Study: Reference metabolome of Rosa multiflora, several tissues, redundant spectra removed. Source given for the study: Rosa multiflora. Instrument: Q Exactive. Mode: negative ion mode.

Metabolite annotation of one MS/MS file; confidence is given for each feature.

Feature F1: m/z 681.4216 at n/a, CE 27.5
55.019 [2] 57.034 [2]
59.014 [100] [C2H3O2-] 61.988 [14]
71.014 [26] [C3H3O2-] 72.993 [1]
73.029 [8] [C3H5O2-] 75.009 [1]
83.014 [3] 85.029 [12] [C4H5O2-]
87.009 [1] 89.024 [8] [C3H5O3-]
95.014 [2] 99.009 [4]
101.024 [22] [C4H5O3-] 113.024 [12] [C5H5O3-]
119.035 [3] 143.035 [1]
159.030 [4] 161.045 [20] [C6H9O5-]
179.056 [1] 227.036 [1]
237.150 [1] 255.030 [2]
284.033 [1] 439.320 [2]
459.348 [4] 485.328 [1]
501.323 [2] 519.334 [4] [C30H47O7-]
621.400 [72] [C35H57O9- (C2H4O2 lost)] 622.404 [12]
665.390 [10] [C36H57O11- (CH4 lost)] 666.396 [2]
681.416 [2] [C37H61O11- (precursor)]
What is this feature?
Composition C37H61O11-; not identified further. (p = 0.99)

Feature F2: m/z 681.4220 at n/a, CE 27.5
59.014 [100] [C2H3O2-] 60.017 [1]
61.988 [34] 71.014 [7] [C3H3O2-]
73.029 [4] 78.959 [1]
83.014 [1] 85.030 [4] [C4H5O2-]
89.025 [2] 96.960 [1]
99.009 [2] 101.025 [6] [C4H5O3-]
104.928 [1] 113.025 [3]
125.025 [1] 133.030 [1]
161.024 [3] 161.046 [4]
439.322 [1] 459.312 [3]
459.361 [1] 473.331 [1]
483.312 [1] 501.322 [6] [C30H45O6-]
503.339 [1] 519.332 [1]
619.384 [2] 621.401 [30] [C35H57O9- (C2H4O2 lost)]
622.407 [4] 665.395 [3]
Best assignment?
Composition C37H61O11-; not identified further. (p = 0.99)

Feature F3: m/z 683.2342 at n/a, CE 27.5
59.014 [4] [C2H3O2-] 71.014 [5] [C3H3O2-]
75.009 [2] 93.035 [2]
101.024 [2] 109.030 [2]
111.009 [3] 117.035 [5] [C8H5O-]
119.050 [3] 121.029 [2]
132.022 [2] 133.030 [38] [C8H5O2-]
134.037 [3] 135.045 [28] [C8H7O2-]
137.024 [2] 145.030 [16] [C9H5O2-]
159.045 [3] 160.053 [5]
161.024 [100] [C9H5O3-] 161.061 [2]
162.028 [3] 163.040 [3]
164.047 [2] 175.040 [2]
175.076 [4] 177.055 [4] [C10H9O3-]
179.035 [16] [C9H7O4-] 203.035 [2]
221.046 [4] 307.083 [5] [C15H15O7-]
311.092 [2] 315.124 [3]
323.077 [23] [C15H15O8-] 329.138 [5]
521.239 [3] 683.234 [78] [C35H39O14- (precursor)]
Identity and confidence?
Likely formula C35H40O14 ([M-H]-, ion C35H39O14-). (p = 0.97)

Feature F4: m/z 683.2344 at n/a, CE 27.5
59.014 [4] [C2H3O2-] 71.014 [3]
75.009 [2] 85.030 [2]
93.035 [2] 101.025 [2]
111.009 [4] 117.035 [6] [C8H5O-]
119.050 [5] [C8H7O-] 121.030 [3]
125.025 [2] 132.022 [3]
133.030 [40] [C8H5O2-] 134.037 [3]
135.045 [30] [C8H7O2-] 145.030 [15] [C9H5O2-]
159.045 [3] 160.053 [4]
161.024 [100] [C9H5O3-] 161.061 [2]
162.028 [3] 163.040 [3]
175.040 [3] 175.076 [3]
177.055 [4] [C10H9O3-] 179.035 [15] [C9H7O4-]
221.045 [4] 269.082 [2]
307.082 [6] [C15H15O7-] 311.093 [2]
314.116 [2] 315.122 [3]
323.077 [24] [C15H15O8-] 329.140 [5] [C19H21O5-]
521.239 [5] 683.234 [71] [C35H39O14- (precursor)]
What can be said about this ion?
Likely formula C35H40O14 ([M-H]-, ion C35H39O14-). Likely class: Lignan glycosides. (p = 0.97)

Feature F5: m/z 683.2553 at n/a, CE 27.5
57.034 [3] 59.014 [47] [C2H3O2-]
71.014 [31] [C3H3O2-] 72.993 [6] [C2HO3-]
73.030 [24] [C3H5O2-] 75.009 [13] [C2H3O3-]
83.014 [4] 85.030 [8] [C4H5O2-]
87.009 [19] [C3H3O3-] 89.024 [19] [C3H5O3-]
95.014 [5] [C5H3O2-] 96.960 [3]
99.045 [19] [C5H7O2-] 101.024 [22] [C4H5O3-]
113.025 [16] [C5H5O3-] 117.019 [21] [C4H5O4-]
119.035 [6] [C4H7O4-] 119.050 [5] [C8H7O-]
132.058 [6] 135.030 [29] [C4H7O5-]
135.045 [7] [C8H7O2-] 161.024 [7] [C9H5O3-]
179.034 [4] [C9H7O4-] 199.113 [10] [C14H15O-]
217.123 [16] [C14H17O2-] 301.182 [4] [C19H25O3-]
361.165 [11] [C20H25O6-] 379.176 [8]
421.186 [6] 461.217 [13]
479.229 [22] [C25H35O9-] 521.239 [100] [C27H37O10-]
522.245 [10] 535.308 [9]
639.266 [52] [C31H43O14- (CO2 lost)] 640.269 [4]
Annotation?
Likely formula C32H44O16 ([M-H]-, ion C32H43O16-). (p = 0.84)

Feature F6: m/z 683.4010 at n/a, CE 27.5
55.019 [4] [C3H3O-] 59.014 [38] [C2H3O2-]
71.014 [48] [C3H3O2-] 73.029 [26] [C3H5O2-]
83.014 [11] [C4H3O2-] 85.030 [21] [C4H5O2-]
89.024 [7] [C3H5O3-] 95.014 [4] [C5H3O2-]
99.009 [5] [C4H3O3-] 101.024 [37] [C4H5O3-]
113.024 [17] [C5H5O3-] 119.050 [9] [C8H7O-]
133.030 [11] [C8H5O2-] 135.045 [36] [C8H7O2-]
147.082 [13] [C10H11O-] 149.061 [8] [C9H9O2-]
161.024 [37] [C9H5O3-] 161.045 [11]
163.040 [9] [C9H7O3-] 177.056 [15] [C10H9O3-]
179.035 [44] [C9H7O4-] 221.045 [21] [C11H9O5-]
251.056 [25] [C12H11O6-] 281.067 [48] [C13H13O7-]
283.097 [6] 311.093 [13] [C18H15O5-]
326.116 [8] [C19H18O5-•] 341.088 [25] [C15H17O9-]
341.138 [4] 459.348 [7] [C29H47O4-]
521.239 [40] 522.243 [8]
621.401 [17] [C35H57O9- (CH2O3 lost)] 639.262 [8]
639.412 [9] [C35H59O10- (CO2 lost)] 683.401 [100] [C36H59O12- (precursor)]
What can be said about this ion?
Likely formula C36H60O12 ([M-H]-, ion C36H59O12-). (p = 0.97)

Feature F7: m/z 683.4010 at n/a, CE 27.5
55.019 [4] [C3H3O-] 57.034 [4] [C3H5O-]
59.014 [20] [C2H3O2-] 71.014 [40] [C3H3O2-]
72.993 [2] [C2HO3-] 73.029 [14] [C3H5O2-]
83.014 [8] [C4H3O2-] 85.029 [22] [C4H5O2-]
86.001 [1] 87.009 [3] [C3H3O3-]
89.024 [4] [C3H5O3-] 95.014 [4] [C5H3O2-]
97.030 [2] [C5H5O2-] 99.009 [5] [C4H3O3-]
101.024 [28] [C4H5O3-] 111.009 [2] [C5H3O3-]
113.024 [15] [C5H5O3-] 117.034 [2] [C8H5O-]
125.024 [2] [C6H5O3-] 133.029 [9] [C8H5O2-]
135.045 [5] [C8H7O2-] 145.030 [7] [C9H5O2-]
159.030 [2] [C6H7O5-] 159.045 [2] [C10H7O2-]
161.024 [19] [C9H5O3-] 161.045 [8] [C6H9O5-]
179.034 [3] 191.056 [2] [C7H11O6-]
307.082 [4] [C15H15O7-] 323.076 [2]
459.348 [2] [C29H47O4-] 621.401 [20] [C35H57O9- (CH2O3 lost)]
622.408 [3] 639.411 [8] [C35H59O10- (CO2 lost)]
653.224 [7] 683.401 [100] [C36H59O12- (precursor)]
Identity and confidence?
Likely formula C36H60O12 ([M-H]-, ion C36H59O12-). (p = 0.96)

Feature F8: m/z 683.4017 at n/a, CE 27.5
59.014 [13] [C2H3O2-] 61.988 [44]
71.014 [10] [C3H3O2-] 71.050 [3]
78.959 [2] 85.030 [2]
88.988 [2] 89.024 [10] [C3H5O3-]
101.024 [6] [C4H5O3-] 104.928 [3]
113.025 [3] 119.035 [2]
125.025 [1] 135.045 [2]
136.053 [3] 160.017 [2]
161.025 [2] 161.046 [2]
165.092 [5] [C10H13O2-] 168.006 [2]
175.039 [2] 179.035 [2]
179.056 [7] [C6H11O6-] 209.118 [1]
285.039 [2] 313.238 [2]
407.295 [4] 423.326 [4]
441.339 [9] [C29H45O3-] 442.341 [2]
473.325 [4] 485.327 [39] [C30H45O5-]
486.329 [6] 503.338 [100] [C30H47O6-]
504.342 [12] 683.404 [14] [C36H59O12- (precursor)]
What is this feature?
Composition C36H59O12-; not identified further. (p = 0.98)

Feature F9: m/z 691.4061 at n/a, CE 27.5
59.014 [34] [C2H3O2-] 61.988 [5]
71.014 [1] 101.024 [1]
209.118 [2] 423.328 [1]
425.343 [1] 457.333 [4] [C29H45O4-]
469.332 [100] [C30H45O4-] 470.336 [13]
631.382 [1] 691.412 [2] [C38H59O11- (precursor)]
Identity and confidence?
Likely formula C36H56O9 ([M+CH3COO]-, ion C38H59O11-). Likely class: Prenol lipids. (p = 0.94)

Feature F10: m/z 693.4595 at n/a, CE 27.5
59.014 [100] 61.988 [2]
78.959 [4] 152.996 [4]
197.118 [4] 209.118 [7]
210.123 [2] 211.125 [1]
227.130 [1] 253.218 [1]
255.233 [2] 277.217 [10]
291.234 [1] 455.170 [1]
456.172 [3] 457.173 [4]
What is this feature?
No confident match or formula.

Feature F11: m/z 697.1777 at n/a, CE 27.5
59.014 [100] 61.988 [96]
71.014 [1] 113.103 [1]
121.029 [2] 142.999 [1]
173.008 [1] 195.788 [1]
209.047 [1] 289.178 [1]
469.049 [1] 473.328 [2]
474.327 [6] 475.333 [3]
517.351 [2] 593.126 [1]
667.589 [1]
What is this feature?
No confident match or formula.

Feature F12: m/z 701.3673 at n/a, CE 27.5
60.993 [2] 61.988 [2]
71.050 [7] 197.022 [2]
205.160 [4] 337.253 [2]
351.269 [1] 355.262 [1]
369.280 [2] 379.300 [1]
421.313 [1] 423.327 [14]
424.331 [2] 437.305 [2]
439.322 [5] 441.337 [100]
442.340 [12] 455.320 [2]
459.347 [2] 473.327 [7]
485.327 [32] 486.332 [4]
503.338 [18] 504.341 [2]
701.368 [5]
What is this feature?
Unassigned.
